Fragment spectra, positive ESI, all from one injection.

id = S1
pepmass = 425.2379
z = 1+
  57.0343|3
  59.0498|100 "C3H7O+"
  69.0704|3
  71.0496|4
  73.0291|12 "C3H5O2+"
  74.0972|11
  75.1003|3
  81.0700|2
  107.0854|3
  113.0604|3
  117.0549|73 "C5H9O3+"
  123.0805|3
  131.0704|4
  159.0816|3
  161.0969|3
  223.1116|2
  276.1220|2
ID: The ion is C19H37O10+. Another ion of the same compound would help confirm this. tR 337 s.

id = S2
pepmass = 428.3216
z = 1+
  57.0342|4
  59.0498|100 "C3H7O+"
  74.0970|5
  101.0599|2
  103.0756|41 "C5H11O2+"
  117.0912|10 "C6H13O2+"
  161.1172|8 "C8H17O3+"
ID: Likely formula C20H42O8 ([M+NH4]+, ion C20H46NO8+). tR 339 s.
Ranked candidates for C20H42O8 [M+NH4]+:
  13% CC(O)COC(C)COC(C)COC(C)COC(C)COC(C)COCCO (in silico)
  4% CC(CO)OCC(C)OCC(C)OCC(C)OCC(C)OCC(C)OCCO (in silico)
  83% not listed

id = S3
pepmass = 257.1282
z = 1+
  120.0447|7 "C7H6NO+ (loss of C8H11NO)"
  184.1119|12 "C13H14N+ (loss of C2H3NO2)"
  186.1152|7
  187.0873|9 "C11H11N2O+ (loss of C4H6O)"
  197.0807|9
  200.0935|17
  201.1392|20 "C13H17N2+ (loss of C2O2)"
  212.1071|27 "C14H14NO+ (loss of CH3NO)"
  213.0666|10 "C12H9N2O2+ (loss of C3H8)"
  214.1108|9
  227.0823|7 "C13H11N2O2+ (loss of C2H6)"
  228.0887|43 "C13H12N2O2+•"
  229.0975|37 "C13H13N2O2+ (loss of C2H4)"
  229.1340|100 "C14H17N2O+ (loss of CO)"
  240.1013|9 "C15H14NO2+ (loss of NH3)"
  241.0974|13 "C14H13N2O2+ (loss of CH4)"
  242.1048|56 "C14H14N2O2+•"
  257.1283|94 "C15H17N2O2+ (precursor)"
ID: The ion is C15H17N2O2+. tR 340 s.

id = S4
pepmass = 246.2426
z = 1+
  57.0705|5 "C4H9+ (loss of C10H23NO2)"
  68.0815|1
  70.0657|7
  71.0860|2 "C5H11+ (loss of C9H21NO2)"
  85.1015|1 "C6H13+ (loss of C8H19NO2)"
  88.0761|14
  92.1270|1
  102.0916|5
  106.0865|10
  134.8599|1
  201.0516|1
  202.2161|1 "C12H28NO+ (loss of C2H4O)"
  228.1423|1
  228.2319|9 "C14H30NO+ (loss of H2O)"
  246.2426|100 "C14H32NO2+ (precursor)"
ID: The ion is C14H32NO2+. tR 340 s.

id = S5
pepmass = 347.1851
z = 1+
  69.0338|18 "C4H5O+"
  93.0701|19 "C7H9+"
  109.0648|16 "C7H9O+"
  119.0857|18 "C9H11+"
  121.1009|16 "C9H13+"
  141.0544|100 "C7H9O3+"
  157.1005|19 "C12H13+ (loss of C8H14O5)"
  161.0955|16 "C11H13O+ (loss of C9H14O4)"
  171.1164|21 "C13H15+ (loss of C7H12O5)"
  187.1116|16 "C13H15O+ (loss of C7H12O4)"
  241.1218|19 "C16H17O2+ (loss of C4H10O3)"
  255.1373|19 "C17H19O2+ (loss of C3H8O3)"
  269.1164|16
  283.1318|21
  283.1689|19 "C19H23O2+ (loss of CH2O2 + H2O)"
  301.1790|23
  329.1741|18 "C20H25O4+ (loss of H2O)"
  347.1887|30 "C20H27O5+ (precursor)"
ID: Likely formula C20H26O5 ([M+H]+, ion C20H27O5+). tR 342 s.

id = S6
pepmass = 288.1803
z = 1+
  57.0705|96 "C4H9+"
  84.0449|8 "C4H6NO+"
  99.1170|6 "C7H15+ (loss of C7H11NO5)"
  102.0553|73 "C4H8NO2+ (loss of C10H18O3)"
  144.0654|4
  162.0760|100 "C6H12NO4+ (loss of C8H14O)"
  217.2533|5
ID: Likely formula C14H25NO5 ([M+H]+, ion C14H26NO5+). tR 343 s.

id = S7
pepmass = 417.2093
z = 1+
  69.0340|2
  74.0969|4
  81.0705|2
  105.0699|2
  107.0859|4
  119.0854|3
  145.1015|3
  189.0909|2
  213.1281|2
  227.1067|2
  234.1487|3
  273.1672|55 "C12H26NaO5+ (loss of C6H8O4)"
  345.1882|100 "C15H30NaO7+ (loss of C3H4O2)"
  417.2088|63 "C18H34NaO9+ (precursor)"
ID: Likely formula C18H34O9 ([M+Na]+, ion C18H34NaO9+). tR 344 s.
Ranked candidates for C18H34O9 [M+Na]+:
  15% O=C(O)CCOCCCOCCCOCCCOCCCOCCC(=O)O (in silico)
  8% C=CCOCCOCCOCCOCCOCCOCCOCCC(=O)O
  77% not listed

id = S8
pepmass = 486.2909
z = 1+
  57.0705|5 "C4H9+"
  59.0498|98 "C3H7O+"
  73.0291|30 "C3H5O2+"
  74.0971|41
  89.0602|11 "C4H9O2+"
  99.0443|19 "C5H7O2+"
  103.0394|27 "C4H7O3+"
  113.0599|8 "C6H9O2+"
  117.0548|100 "C5H9O3+"
  125.0598|5 "C7H9O2+"
  131.0702|9 "C6H11O3+"
  133.0855|7 "C6H13O3+"
  161.0811|11 "C7H13O4+"
  218.1039|25
  226.9001|4
  291.9355|4
  303.3453|4
ID: The ion is C21H44NO11+. tR 345 s.

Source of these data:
Source given for the study: environmental samples
MS platform: Q Exactive HF
Preparation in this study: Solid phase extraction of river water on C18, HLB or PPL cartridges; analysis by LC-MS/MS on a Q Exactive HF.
Extract: C18 solid phase extraction
Material: river water dissolved organic matter
Study: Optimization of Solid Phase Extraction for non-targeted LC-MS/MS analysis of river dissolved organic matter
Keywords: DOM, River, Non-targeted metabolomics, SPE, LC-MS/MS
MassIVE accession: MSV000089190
